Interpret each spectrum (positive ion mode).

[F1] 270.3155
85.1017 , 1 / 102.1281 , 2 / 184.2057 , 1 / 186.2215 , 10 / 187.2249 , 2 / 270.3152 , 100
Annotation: The ion is C18H40N+. RT = 644 s.
Peaks:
m/z 85.1017 C6H13+
m/z 102.1281 C6H16N+
m/z 184.2057 C12H26N+ (loss of C6H14)
m/z 186.2215 C12H28N+ (loss of C6H12)
m/z 270.3152 C18H40N+ precursor

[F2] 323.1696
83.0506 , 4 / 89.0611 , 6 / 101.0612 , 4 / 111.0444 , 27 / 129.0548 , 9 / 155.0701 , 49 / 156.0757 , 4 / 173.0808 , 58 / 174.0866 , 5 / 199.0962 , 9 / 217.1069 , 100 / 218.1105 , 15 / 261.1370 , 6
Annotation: The ion is C14H27O8+. RT = 668 s.
Peaks:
m/z 83.0506 C5H7O+
m/z 89.0611 C4H9O2+
m/z 101.0612 C5H9O2+
m/z 111.0444 C6H7O2+
m/z 129.0548 C6H9O3+
m/z 261.1370 C12H21O6+ (loss of C2H6O2)

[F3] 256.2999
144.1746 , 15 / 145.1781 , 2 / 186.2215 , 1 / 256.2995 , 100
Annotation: The ion is C17H38N+. Class: Organonitrogen compounds. RT = 646 s.
Peaks:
m/z 144.1746 C9H22N+
m/z 186.2215 C12H28N+ (loss of C5H10)
m/z 256.2995 C17H38N+ precursor

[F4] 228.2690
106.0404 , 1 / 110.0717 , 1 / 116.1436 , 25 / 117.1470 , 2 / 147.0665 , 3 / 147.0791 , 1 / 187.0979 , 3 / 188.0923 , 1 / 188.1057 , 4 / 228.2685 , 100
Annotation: The ion is C15H34N+. RT = 632 s.
Peaks:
m/z 116.1436 C7H18N+
m/z 228.2685 C15H34N+ precursor

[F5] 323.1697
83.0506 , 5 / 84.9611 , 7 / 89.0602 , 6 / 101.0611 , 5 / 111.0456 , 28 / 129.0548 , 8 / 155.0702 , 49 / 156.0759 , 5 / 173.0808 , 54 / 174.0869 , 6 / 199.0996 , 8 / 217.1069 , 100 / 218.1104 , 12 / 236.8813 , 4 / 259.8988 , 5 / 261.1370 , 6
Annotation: The ion is C14H27O8+. RT = 661 s.
Peaks:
m/z 83.0506 C5H7O+
m/z 89.0602 C4H9O2+
m/z 101.0611 C5H9O2+
m/z 111.0456 C6H7O2+
m/z 129.0548 C6H9O3+
m/z 261.1370 C12H21O6+ (loss of C2H6O2)

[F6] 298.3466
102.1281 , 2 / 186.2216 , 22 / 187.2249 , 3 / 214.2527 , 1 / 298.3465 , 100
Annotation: The ion is C20H44N+. RT = 643 s.
Peaks:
m/z 102.1281 C6H16N+
m/z 186.2216 C12H28N+
m/z 298.3465 C20H44N+ precursor

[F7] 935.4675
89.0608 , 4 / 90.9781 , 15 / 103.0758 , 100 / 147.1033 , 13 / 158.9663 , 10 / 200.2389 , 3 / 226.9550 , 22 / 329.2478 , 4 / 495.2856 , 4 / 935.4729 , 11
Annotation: Not annotated. RT = 648 s

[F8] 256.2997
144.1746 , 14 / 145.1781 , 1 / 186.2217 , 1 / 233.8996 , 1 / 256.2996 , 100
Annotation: The ion is C17H38N+. Class: Organonitrogen compounds. RT = 651 s.
Peaks:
m/z 144.1746 C9H22N+
m/z 186.2217 C12H28N+ (loss of C5H10)
m/z 256.2996 C17H38N+ precursor

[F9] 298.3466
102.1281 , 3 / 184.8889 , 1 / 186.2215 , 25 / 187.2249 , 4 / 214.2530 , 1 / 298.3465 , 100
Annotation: The ion is C20H44N+. Class: Organonitrogen compounds. RT = 648 s.
Peaks:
m/z 102.1281 C6H16N+
m/z 186.2215 C12H28N+
m/z 298.3465 C20H44N+ precursor

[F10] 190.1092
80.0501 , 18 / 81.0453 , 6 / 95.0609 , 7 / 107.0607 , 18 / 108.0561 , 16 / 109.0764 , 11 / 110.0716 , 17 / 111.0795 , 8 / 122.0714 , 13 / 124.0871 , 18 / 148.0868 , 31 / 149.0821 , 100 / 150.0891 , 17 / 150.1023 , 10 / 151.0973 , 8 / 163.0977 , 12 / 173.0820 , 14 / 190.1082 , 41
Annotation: The ion is C9H12N5+. RT = 638 s.
Peaks:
m/z 80.0501 C5H6N+
m/z 81.0453 C4H5N2+
m/z 95.0609 C5H7N2+ (loss of C4H5N3)
m/z 107.0607 C6H7N2+ (loss of C3H5N3)
m/z 108.0561 C5H6N3+ (loss of C4H6N2)
m/z 109.0764 C6H9N2+ (loss of C3H3N3)
m/z 110.0716 C5H8N3+ (loss of C4H4N2)
m/z 122.0714 C6H8N3+ (loss of C3H4N2)
m/z 124.0871 C6H10N3+ (loss of C3H2N2)
m/z 148.0868 C8H10N3+ (loss of CH2N2)
m/z 149.0821 C7H9N4+ (loss of C2H3N)
m/z 150.1023 C8H12N3+ (loss of CN2)
m/z 151.0973 C7H11N4+ (loss of C2HN)
m/z 163.0977 C8H11N4+ (loss of HCN)
m/z 190.1082 C9H12N5+ precursor

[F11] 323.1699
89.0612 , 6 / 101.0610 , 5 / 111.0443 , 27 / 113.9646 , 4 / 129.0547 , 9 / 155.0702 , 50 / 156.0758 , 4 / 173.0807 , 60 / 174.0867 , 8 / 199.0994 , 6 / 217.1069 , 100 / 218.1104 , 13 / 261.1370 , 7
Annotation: The ion is C14H27O8+. RT = 673 s.
Peaks:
m/z 89.0612 C4H9O2+
m/z 101.0610 C5H9O2+
m/z 111.0443 C6H7O2+
m/z 129.0547 C6H9O3+
m/z 261.1370 C12H21O6+ (loss of C2H6O2)

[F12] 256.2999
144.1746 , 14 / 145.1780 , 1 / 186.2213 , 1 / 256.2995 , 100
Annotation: The ion is C17H38N+. RT = 640 s.
Peaks:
m/z 144.1746 C9H22N+
m/z 186.2213 C12H28N+ (loss of C5H10)
m/z 256.2995 C17H38N+ precursor

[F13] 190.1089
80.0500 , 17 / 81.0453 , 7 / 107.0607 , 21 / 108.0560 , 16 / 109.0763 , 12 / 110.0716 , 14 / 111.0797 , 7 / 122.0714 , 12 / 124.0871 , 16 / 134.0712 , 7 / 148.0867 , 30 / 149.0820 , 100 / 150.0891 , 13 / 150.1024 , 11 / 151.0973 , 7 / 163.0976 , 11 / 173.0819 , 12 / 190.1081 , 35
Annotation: The ion is C9H12N5+. RT = 631 s.
Peaks:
m/z 80.0500 C5H6N+
m/z 81.0453 C4H5N2+
m/z 107.0607 C6H7N2+ (loss of C3H5N3)
m/z 108.0560 C5H6N3+ (loss of C4H6N2)
m/z 109.0763 C6H9N2+ (loss of C3H3N3)
m/z 110.0716 C5H8N3+ (loss of C4H4N2)
m/z 122.0714 C6H8N3+ (loss of C3H4N2)
m/z 124.0871 C6H10N3+ (loss of C3H2N2)
m/z 134.0712 C7H8N3+ (loss of C2H4N2)
m/z 148.0867 C8H10N3+ (loss of CH2N2)
m/z 149.0820 C7H9N4+ (loss of C2H3N)
m/z 150.1024 C8H12N3+ (loss of CN2)
m/z 151.0973 C7H11N4+ (loss of C2HN)
m/z 163.0976 C8H11N4+ (loss of HCN)
m/z 190.1081 C9H12N5+ precursor

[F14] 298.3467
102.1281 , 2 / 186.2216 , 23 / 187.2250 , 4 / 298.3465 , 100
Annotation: The ion is C20H44N+. Class: Organonitrogen compounds. RT = 637 s.
Peaks:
m/z 102.1281 C6H16N+
m/z 186.2216 C12H28N+
m/z 298.3465 C20H44N+ precursor

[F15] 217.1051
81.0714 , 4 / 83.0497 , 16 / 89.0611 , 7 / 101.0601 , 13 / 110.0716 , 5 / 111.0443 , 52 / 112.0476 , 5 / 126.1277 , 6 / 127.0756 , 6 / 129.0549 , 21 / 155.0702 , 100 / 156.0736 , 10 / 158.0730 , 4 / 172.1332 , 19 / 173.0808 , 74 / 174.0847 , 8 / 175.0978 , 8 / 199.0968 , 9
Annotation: The ion is C10H17O5+. RT = 651 s.
Peaks:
m/z 83.0497 C5H7O+
m/z 89.0611 C4H9O2+
m/z 101.0601 C5H9O2+
m/z 111.0443 C6H7O2+
m/z 127.0756 C7H11O2+ (loss of C3H6O3)
m/z 129.0549 C6H9O3+ (loss of C4H8O2)
m/z 175.0978 C8H15O4+ (loss of C2H2O)
m/z 199.0968 C10H15O4+ (loss of H2O)

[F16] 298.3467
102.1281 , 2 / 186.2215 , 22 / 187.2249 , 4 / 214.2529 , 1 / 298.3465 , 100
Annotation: The ion is C20H44N+. RT = 631 s.
Peaks:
m/z 102.1281 C6H16N+
m/z 186.2215 C12H28N+
m/z 298.3465 C20H44N+ precursor

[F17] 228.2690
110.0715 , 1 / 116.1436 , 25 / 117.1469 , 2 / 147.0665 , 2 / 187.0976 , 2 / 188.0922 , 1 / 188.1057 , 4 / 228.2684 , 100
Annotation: The ion is C15H34N+. RT = 644 s.
Peaks:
m/z 116.1436 C7H18N+
m/z 228.2684 C15H34N+ precursor

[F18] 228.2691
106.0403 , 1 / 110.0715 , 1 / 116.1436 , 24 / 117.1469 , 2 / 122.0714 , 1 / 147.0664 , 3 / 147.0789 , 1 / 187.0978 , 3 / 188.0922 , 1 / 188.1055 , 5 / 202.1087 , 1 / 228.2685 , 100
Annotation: The ion is C15H34N+. Class: Organonitrogen compounds. RT = 638 s.
Peaks:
m/z 116.1436 C7H18N+
m/z 228.2685 C15H34N+ precursor

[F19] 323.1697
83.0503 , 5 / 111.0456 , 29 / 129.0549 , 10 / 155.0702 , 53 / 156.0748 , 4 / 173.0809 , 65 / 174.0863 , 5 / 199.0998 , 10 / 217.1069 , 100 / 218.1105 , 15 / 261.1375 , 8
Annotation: The ion is C14H27O8+. RT = 679 s.
Peaks:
m/z 83.0503 C5H7O+
m/z 111.0456 C6H7O2+
m/z 129.0549 C6H9O3+

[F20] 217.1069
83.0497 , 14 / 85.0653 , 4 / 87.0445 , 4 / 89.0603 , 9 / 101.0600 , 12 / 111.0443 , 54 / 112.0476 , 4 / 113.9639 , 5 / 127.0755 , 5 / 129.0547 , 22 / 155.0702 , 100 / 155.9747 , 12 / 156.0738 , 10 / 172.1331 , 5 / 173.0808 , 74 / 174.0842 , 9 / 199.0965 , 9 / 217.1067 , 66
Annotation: The ion is C10H17O5+. RT = 662 s.
Peaks:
m/z 83.0497 C5H7O+
m/z 85.0653 C5H9O+
m/z 89.0603 C4H9O2+
m/z 101.0600 C5H9O2+
m/z 111.0443 C6H7O2+
m/z 127.0755 C7H11O2+ (loss of C3H6O3)
m/z 129.0547 C6H9O3+ (loss of C4H8O2)
m/z 199.0965 C10H15O4+ (loss of H2O)

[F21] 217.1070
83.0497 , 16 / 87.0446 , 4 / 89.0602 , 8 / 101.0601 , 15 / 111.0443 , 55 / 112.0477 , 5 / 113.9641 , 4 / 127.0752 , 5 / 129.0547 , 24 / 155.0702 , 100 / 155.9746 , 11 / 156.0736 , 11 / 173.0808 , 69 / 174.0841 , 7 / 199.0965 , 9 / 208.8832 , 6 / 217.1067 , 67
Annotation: The ion is C10H17O5+. RT = 675 s.
Peaks:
m/z 83.0497 C5H7O+
m/z 89.0602 C4H9O2+
m/z 101.0601 C5H9O2+
m/z 111.0443 C6H7O2+
m/z 127.0752 C7H11O2+ (loss of C3H6O3)
m/z 129.0547 C6H9O3+ (loss of C4H8O2)
m/z 199.0965 C10H15O4+ (loss of H2O)

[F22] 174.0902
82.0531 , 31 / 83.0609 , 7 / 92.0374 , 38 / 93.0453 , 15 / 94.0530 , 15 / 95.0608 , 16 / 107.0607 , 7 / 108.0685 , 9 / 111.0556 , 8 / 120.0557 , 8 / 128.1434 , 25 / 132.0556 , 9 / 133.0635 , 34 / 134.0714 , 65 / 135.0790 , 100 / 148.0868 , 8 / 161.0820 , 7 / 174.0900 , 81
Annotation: Not annotated. RT = 634 s

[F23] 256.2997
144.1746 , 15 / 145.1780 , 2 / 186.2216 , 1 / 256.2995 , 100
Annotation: The ion is C17H38N+. RT = 634 s.
Peaks:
m/z 144.1746 C9H22N+
m/z 186.2216 C12H28N+ (loss of C5H10)
m/z 256.2995 C17H38N+ precursor

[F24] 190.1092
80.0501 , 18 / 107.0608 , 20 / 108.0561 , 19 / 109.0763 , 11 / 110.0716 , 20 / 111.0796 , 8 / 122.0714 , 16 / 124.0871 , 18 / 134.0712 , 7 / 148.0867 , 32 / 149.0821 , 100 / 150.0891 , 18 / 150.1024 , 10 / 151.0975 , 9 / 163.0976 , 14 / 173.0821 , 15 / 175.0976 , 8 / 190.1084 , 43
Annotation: The ion is C9H12N5+. RT = 645 s.
Peaks:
m/z 80.0501 C5H6N+
m/z 107.0608 C6H7N2+ (loss of C3H5N3)
m/z 108.0561 C5H6N3+ (loss of C4H6N2)
m/z 109.0763 C6H9N2+ (loss of C3H3N3)
m/z 110.0716 C5H8N3+ (loss of C4H4N2)
m/z 122.0714 C6H8N3+ (loss of C3H4N2)
m/z 124.0871 C6H10N3+ (loss of C3H2N2)
m/z 134.0712 C7H8N3+ (loss of C2H4N2)
m/z 148.0867 C8H10N3+ (loss of CH2N2)
m/z 149.0821 C7H9N4+ (loss of C2H3N)
m/z 150.1024 C8H12N3+ (loss of CN2)
m/z 151.0975 C7H11N4+ (loss of C2HN)
m/z 163.0976 C8H11N4+ (loss of HCN)
m/z 190.1084 C9H12N5+ precursor

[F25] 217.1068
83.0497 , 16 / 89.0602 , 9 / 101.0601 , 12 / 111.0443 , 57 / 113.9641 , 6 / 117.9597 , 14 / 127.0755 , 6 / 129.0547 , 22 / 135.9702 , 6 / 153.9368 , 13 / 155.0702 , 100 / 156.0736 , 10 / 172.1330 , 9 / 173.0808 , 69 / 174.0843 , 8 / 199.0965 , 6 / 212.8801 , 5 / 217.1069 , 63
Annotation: The ion is C10H17O5+. RT = 657 s.
Peaks:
m/z 83.0497 C5H7O+
m/z 89.0602 C4H9O2+
m/z 101.0601 C5H9O2+
m/z 111.0443 C6H7O2+
m/z 127.0755 C7H11O2+ (loss of C3H6O3)
m/z 129.0547 C6H9O3+ (loss of C4H8O2)
m/z 199.0965 C10H15O4+ (loss of H2O)

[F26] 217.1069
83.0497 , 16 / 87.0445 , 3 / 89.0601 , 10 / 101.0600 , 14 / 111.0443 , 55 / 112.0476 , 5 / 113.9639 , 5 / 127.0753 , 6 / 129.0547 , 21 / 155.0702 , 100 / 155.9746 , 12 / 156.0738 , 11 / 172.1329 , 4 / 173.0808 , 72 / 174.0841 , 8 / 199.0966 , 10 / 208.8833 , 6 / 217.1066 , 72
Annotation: The ion is C10H17O5+. RT = 668 s.
Peaks:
m/z 83.0497 C5H7O+
m/z 89.0601 C4H9O2+
m/z 101.0600 C5H9O2+
m/z 111.0443 C6H7O2+
m/z 127.0753 C7H11O2+ (loss of C3H6O3)
m/z 129.0547 C6H9O3+ (loss of C4H8O2)
m/z 199.0966 C10H15O4+ (loss of H2O)

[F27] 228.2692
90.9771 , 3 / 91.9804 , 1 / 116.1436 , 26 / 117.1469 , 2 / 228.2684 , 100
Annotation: The ion is C15H34N+. RT = 649 s.
Peaks:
m/z 116.1436 C7H18N+
m/z 228.2684 C15H34N+ precursor

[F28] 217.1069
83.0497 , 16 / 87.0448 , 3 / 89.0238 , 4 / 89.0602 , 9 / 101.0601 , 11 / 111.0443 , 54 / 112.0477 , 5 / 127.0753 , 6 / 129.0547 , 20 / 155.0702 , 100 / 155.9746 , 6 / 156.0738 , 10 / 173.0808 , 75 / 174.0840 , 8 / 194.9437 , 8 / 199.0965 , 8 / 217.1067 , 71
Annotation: The ion is C10H17O5+. May be an in-source fragment. RT = 681 s.
Peaks:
m/z 83.0497 C5H7O+
m/z 89.0602 C4H9O2+
m/z 101.0601 C5H9O2+
m/z 111.0443 C6H7O2+
m/z 127.0753 C7H11O2+ (loss of C3H6O3)
m/z 129.0547 C6H9O3+ (loss of C4H8O2)
m/z 199.0965 C10H15O4+ (loss of H2O)

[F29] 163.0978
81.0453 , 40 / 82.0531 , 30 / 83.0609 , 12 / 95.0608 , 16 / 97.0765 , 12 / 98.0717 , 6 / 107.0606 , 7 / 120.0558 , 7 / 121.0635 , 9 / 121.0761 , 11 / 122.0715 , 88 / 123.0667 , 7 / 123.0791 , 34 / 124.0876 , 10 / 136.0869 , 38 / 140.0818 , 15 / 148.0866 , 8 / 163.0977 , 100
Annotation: The ion is C8H11N4+. RT = 636 s.
Peaks:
m/z 81.0453 C4H5N2+ (loss of C4H6N2)
m/z 83.0609 C4H7N2+ (loss of C4H4N2)
m/z 95.0608 C5H7N2+ (loss of C3H4N2)
m/z 97.0765 C5H9N2+ (loss of C3H2N2)
m/z 98.0717 C4H8N3+ (loss of C4H3N)
m/z 107.0606 C6H7N2+ (loss of C2H4N2)
m/z 120.0558 C6H6N3+ (loss of C2H5N)
m/z 121.0761 C7H9N2+ (loss of CH2N2)
m/z 122.0715 C6H8N3+ (loss of C2H3N)
m/z 123.0667 C5H7N4+ (loss of C3H4)
m/z 124.0876 C6H10N3+ (loss of C2HN)
m/z 136.0869 C7H10N3+ (loss of HCN)
m/z 163.0977 C8H11N4+ precursor

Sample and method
Source: Homo sapiens
Acquired on: Q Exactive
Study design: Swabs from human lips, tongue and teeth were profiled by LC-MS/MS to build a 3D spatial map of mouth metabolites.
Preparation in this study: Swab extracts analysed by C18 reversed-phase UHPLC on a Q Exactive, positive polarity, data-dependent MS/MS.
Method: C18 RP-UHPLC, Q Exactive, positive mode
Material: mouth swab
Title: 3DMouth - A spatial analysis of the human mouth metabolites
